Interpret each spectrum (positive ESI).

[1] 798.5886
- 408.311/1.000 [C24H42NO4+]
- 355.264/0.780 [C24H35O2+]
- 391.284/0.707 [C24H39O4+]
- 373.274/0.688 [C24H37O3+]
- 409.314/0.236
- 337.252/0.235 [C24H33O+]
- 356.267/0.210
- 374.277/0.185
- 392.288/0.156
- 413.266/0.110 [C26H37O4+]
- 410.315/0.052
- 393.289/0.035
- 338.255/0.034
- 319.242/0.031
- 781.561/0.031
- 357.269/0.030
Interpretation: The ion is C48H80NO8+. This ion alone may not settle the call. tR 333 s.

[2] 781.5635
- 355.264/1.000 [C24H35O2+]
- 391.285/0.916 [C24H39O4+]
- 373.273/0.422 [C24H37O3+]
- 337.253/0.344 [C24H33O+]
- 392.288/0.220
- 356.267/0.209
- 374.277/0.121
- 781.561/0.085 [precursor]
- 338.256/0.079
- 319.243/0.038
- 357.271/0.031
- 159.118/0.031
Interpretation: The ion is C48H77O8+. Class: Steroids and steroid derivatives. tR 334 s.

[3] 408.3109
- 355.263/1.000 [C24H35O2+]
- 373.274/0.956 [C24H37O3+]
- 391.284/0.682 [C24H39O4+]
- 374.277/0.336
- 337.252/0.312 [C24H33O+]
- 356.268/0.260
- 392.287/0.244
- 161.133/0.153 [C12H17+]
- 165.127/0.135 [C11H17O+]
- 173.131/0.124 [C13H17+]
- 147.116/0.107 [C11H15+]
- 133.099/0.103
- 199.149/0.099
- 213.164/0.084 [C16H21+]
- 338.256/0.075
- 159.116/0.073 [C12H15+]
- 261.184/0.068 [C17H25O2+]
- 119.085/0.067 [C9H11+]
- 239.180/0.066
- 217.159/0.065 [C15H21O+]
- 107.085/0.062 [C8H11+]
- 319.239/0.060
Interpretation: The ion is C24H42NO4+. Class: Steroids and steroid derivatives. tR 334 s.

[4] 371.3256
- 268.263/1.000 [C17H34NO+]
- 355.264/0.373
- 269.268/0.194
- 371.325/0.085 [precursor]
- 245.155/0.059
- 227.177/0.047
- 356.266/0.047
- 159.115/0.045
- 117.070/0.044 [C9H9+]
- 369.352/0.044
- 199.149/0.044 [C15H19+]
- 119.087/0.043
- 193.198/0.042
- 211.154/0.038
- 337.253/0.038
- 311.219/0.037
- 247.166/0.037
- 209.137/0.036
- 369.281/0.036
- 255.209/0.032
- 181.124/0.031
Interpretation: The ion is C21H43N2O3+. tR 343 s.

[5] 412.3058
- 412.306/1.000 [precursor]
- 119.086/0.194 [C9H11+]
- 121.102/0.119 [C9H13+]
- 135.116/0.109 [C10H15+]
- 144.102/0.084 [C7H14NO2+]
- 109.101/0.064 [C8H13+]
- 135.081/0.059 [C9H11O+]
- 209.188/0.047
- 107.089/0.046
- 93.070/0.043 [C7H9+]
- 145.051/0.041
- 149.133/0.039 [C11H17+]
- 145.102/0.038 [C11H13+]
- 123.117/0.035 [C9H15+]
- 353.228/0.035
- 251.198/0.034
- 377.165/0.028
- 95.085/0.026 [C7H11+]
- 191.179/0.026 [C14H23+]
- 117.070/0.024 [C9H9+]
- 113.096/0.024 [C7H13O+]
- 111.080/0.022 [C7H11O+]
Interpretation: The ion is C23H42NO5+. tR 345 s.

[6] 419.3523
- 383.330/1.000 [C27H43O+]
- 401.341/0.708 [C27H45O2+]
- 384.333/0.239
- 147.116/0.202 [C11H15+]
- 283.244/0.193
- 365.319/0.185 [C27H41+]
- 109.100/0.149
- 255.213/0.138
- 402.343/0.129
- 121.100/0.127 [C9H13+]
- 135.118/0.124
- 149.132/0.117 [C11H17+]
- 159.117/0.117 [C12H15+]
- 161.131/0.111 [C12H17+]
- 95.085/0.109 [C7H11+]
- 213.163/0.107 [C16H21+]
- 419.349/0.104 [precursor]
- 107.088/0.099
- 163.149/0.096 [C12H19+]
- 133.100/0.094 [C10H13+]
- 143.106/0.086 [C8H15O2+]
- 241.199/0.086
Interpretation: The ion is C27H47O3+. Class: Steroids and steroid derivatives. tR 350 s.

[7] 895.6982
- 459.344/1.000
- 460.346/0.594
- 895.688/0.139 [precursor]
- 457.333/0.107 [C29H45O4+]
- 458.326/0.077
- 473.322/0.072
- 461.269/0.065
- 461.355/0.054
- 457.259/0.049 [C27H37O6+]
Interpretation: The ion is C54H96NaO8+. Class: Steroids and steroid derivatives. tR 358 s.

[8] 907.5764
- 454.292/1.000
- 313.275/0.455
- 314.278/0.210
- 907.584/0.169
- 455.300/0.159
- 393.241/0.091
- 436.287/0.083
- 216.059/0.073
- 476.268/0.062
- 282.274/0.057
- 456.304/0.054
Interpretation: The ion is C42H89N2O14P2+. Class: Glycerophospholipids. tR 408 s.

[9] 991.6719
- 496.340/1.000
- 184.073/0.787 [C5H15NO4P+]
- 991.671/0.475 [precursor]
- 104.107/0.292 [C5H14NO+]
- 497.342/0.270
- 478.327/0.108
- 498.344/0.047
- 185.077/0.041
- 518.319/0.033
- 258.112/0.033
- 105.110/0.032
- 479.330/0.031
Interpretation: The ion is C48H101N2O14P2+. Class: Glycerophospholipids. tR 415 s.

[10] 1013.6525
- 518.321/1.000
- 459.248/0.837
- 104.107/0.601 [C5H14NO+]
- 1013.651/0.491 [precursor]
- 460.250/0.292
- 519.325/0.286
- 496.338/0.093
- 313.274/0.071
- 520.330/0.060
- 184.074/0.047
- 105.110/0.046
- 461.258/0.040
- 478.328/0.036
- 486.273/0.032
Interpretation: The ion is C48H100N2NaO14P2+. Class: Glycerophospholipids. tR 415 s.

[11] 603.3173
- 313.153/1.000 [C18H21N2O3+]
- 303.169/0.235 [C17H23N2O3+]
- 314.160/0.213
- 478.234/0.116
- 603.319/0.109 [precursor]
- 479.235/0.097 [C31H31N2O3+]
- 311.141/0.089
- 271.140/0.084 [C11H19N4O4+]
- 239.112/0.066
- 230.039/0.062 [C7H8N3O6+]
- 140.090/0.061
- 285.168/0.058 [C15H25O5+]
- 180.101/0.055 [C10H14NO2+]
- 181.105/0.051
- 298.128/0.051 [C14H20NO6+]
- 291.195/0.051 [C18H27O3+]
- 601.520/0.047
- 315.164/0.046
- 163.016/0.040
Interpretation: The ion is C34H43N4O6+. Class: Tetrapyrroles and derivatives. tR 417 s.

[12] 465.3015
- 367.336/1.000 [C27H43+]
- 133.101/0.524 [C10H13+]
- 145.101/0.487 [C11H13+]
- 368.337/0.443
- 159.116/0.400 [C12H15+]
- 465.303/0.306 [precursor]
- 187.146/0.231
- 147.117/0.210 [C11H15+]
- 95.087/0.189
- 213.163/0.176 [C16H21+]
- 161.132/0.159 [C12H17+]
- 241.195/0.141 [C18H25+]
- 109.100/0.140 [C8H13+]
- 134.104/0.138
- 119.085/0.133 [C9H11+]
- 157.101/0.133
- 369.338/0.130
- 149.133/0.127 [C11H17+]
- 121.101/0.122 [C9H13+]
- 255.210/0.115 [C19H27+]
- 215.177/0.112
- 201.161/0.111
Interpretation: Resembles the [M+H-H2O]+ spectrum of 7alpha-Hydroxycholesterol (CC(C)CCCC(C)C1CCC2C3C(O)C=C4CC(O)CCC4(C)C3CCC12C, m/z 385.3465); the precursor differs by +O3S. That gives C27H45O4S+. The scaffold is a hypothesis. tR 425 s.

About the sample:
Source: Homo sapiens
Acquired on: maXis
Study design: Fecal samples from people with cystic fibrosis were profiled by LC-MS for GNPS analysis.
Sample metadata: material: feces; clinical group: cystic fibrosis
Project: CF Fecal study
